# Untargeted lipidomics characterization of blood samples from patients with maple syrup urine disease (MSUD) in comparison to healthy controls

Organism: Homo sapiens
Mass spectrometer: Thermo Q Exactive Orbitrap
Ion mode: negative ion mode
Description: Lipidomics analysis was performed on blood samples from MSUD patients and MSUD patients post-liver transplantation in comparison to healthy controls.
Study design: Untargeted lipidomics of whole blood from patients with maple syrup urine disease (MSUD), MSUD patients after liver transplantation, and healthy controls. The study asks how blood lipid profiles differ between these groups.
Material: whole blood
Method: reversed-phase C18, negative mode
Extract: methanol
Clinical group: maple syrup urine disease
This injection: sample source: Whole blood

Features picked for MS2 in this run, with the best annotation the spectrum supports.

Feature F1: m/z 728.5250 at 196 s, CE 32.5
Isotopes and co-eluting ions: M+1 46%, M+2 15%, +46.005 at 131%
Tall: 279.233 [C18H31O2-] | Medium: 267.233 [C17H31O2-]	269.248 [C17H33O2-]	281.250 | Short: 78.957	96.991	140.010	196.037	435.035	564.936	714.470
-> Level 3: PE 35:2 | C40H76NO8P | [M-H]-.

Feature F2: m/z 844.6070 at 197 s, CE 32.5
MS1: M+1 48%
Tall: 279.233 [C18H31O2-] | Medium: 281.248 [C18H33O2-]	283.264 [C18H35O2-] | Short: 59.012	78.957	168.042 [C4H11NO4P-]	224.069	255.233	307.264	508.341	770.570 [C43H81NO8P- (C3H6O2 lost)]
-> Level 3: PC 36:2 | C44H84NO8P | [M+CH3COO]-.

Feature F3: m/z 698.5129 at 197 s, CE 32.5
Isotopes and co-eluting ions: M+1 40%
Tall: 279.233 [C18H31O2-] | Short: 78.958	140.011	196.038	239.238	253.217 [C16H29O2-]	255.233 [C16H31O2-]	281.248	376.391	418.273	436.282 [C21H43NO6P-]	698.512 [C39H73NO7P- (precursor)]
-> C39H73NO7P-; most likely C39H74NO7P as [M-H]-. No structure assigned.

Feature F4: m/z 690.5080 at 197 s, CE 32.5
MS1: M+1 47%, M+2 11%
Tall: 255.233 [C16H31O2-] | Short: 140.010	196.036	255.260	611.418
-> [M-H]- of PE 16:0_16:0, C37H74NO8P (rule-based lipid annotation).

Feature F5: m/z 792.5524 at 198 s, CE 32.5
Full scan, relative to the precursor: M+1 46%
Tall: 281.249 [C18H33O2-]	331.264 [C22H35O2-] | Medium: 78.957	140.011 [C6H4O4-•]	255.233 [C16H31O2-]	283.264 [C18H35O2-]	303.233 [C20H31O2-]	329.249 [C22H33O2-] | Short: 59.012	168.042 [C4H11NO4P-]	196.037 [C5H11NO5P-]	285.256	287.275	309.280 [C20H37O2-]	329.288	478.296	480.308	718.587
-> Level 3: PE 40:5 | C45H80NO8P | [M-H]-.

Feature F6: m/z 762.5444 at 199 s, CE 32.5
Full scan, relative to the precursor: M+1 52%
Tall: 329.248 [C22H33O2-] | Medium: 78.958	303.234 | Short: 58.052	59.012	140.010	168.042	196.038 [C5H11NO5P-]	253.254 [C17H33O-]	255.232 [C16H31O2-]	283.264 [C18H35O2-]	285.257 [C21H33-]	432.290	450.299 [C22H45NO6P-]	462.690	688.548
-> C44H77NO7P-; most likely C44H78NO7P as [M-H]-. No structure assigned. Class: Glycerophospholipids.

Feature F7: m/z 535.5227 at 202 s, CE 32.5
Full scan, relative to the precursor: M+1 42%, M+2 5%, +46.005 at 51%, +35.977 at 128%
Tall: 297.291 [C18H37N2O-]	535.520 [C34H67N2O2- (precursor)] | Medium: 59.012	254.248 [C16H32NO-] | Short: 161.918	164.817	247.790	277.845	296.973	297.325	400.752	475.388
-> C34H67N2O2-; most likely C34H68N2O2 as [M-H]-. No structure assigned.
Chance of each structure for C34H68N2O2 [M-H]-: N-[2-(hexadecanoylamino)ethyl]hexadecanamide, CCCCCCCCCCCCCCCC(=O)NCCNC(=O)CCCCCCCCCCCCCCC, p=0.45; 2-hexyl-N-[2-(2-hexyldecanoylamino)ethyl]decanamide, CCCCCCCCC(CCCCCC)C(=O)NCCNC(=O)C(CCCCCC)CCCCCCCC, p=0.04; none of these, p=0.51

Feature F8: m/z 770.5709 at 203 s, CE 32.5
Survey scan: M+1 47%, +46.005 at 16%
Tall: 281.248 [C18H33O2-]	309.280 [C20H37O2-] | Medium: 307.264 [C20H35O2-] | Short: 78.957	140.010	196.037	255.232	279.233 [C18H31O2-]	283.264 [C18H35O2-]	309.243	309.317	311.297	335.296 [C22H39O2-]	660.809
-> PE 18:1_20:1, C43H82NO8P, [M-H]-; phosphatidylethanolamine by its class-specific fragments. Chain lengths come from the fragments; sn-positions and double-bond positions are open.
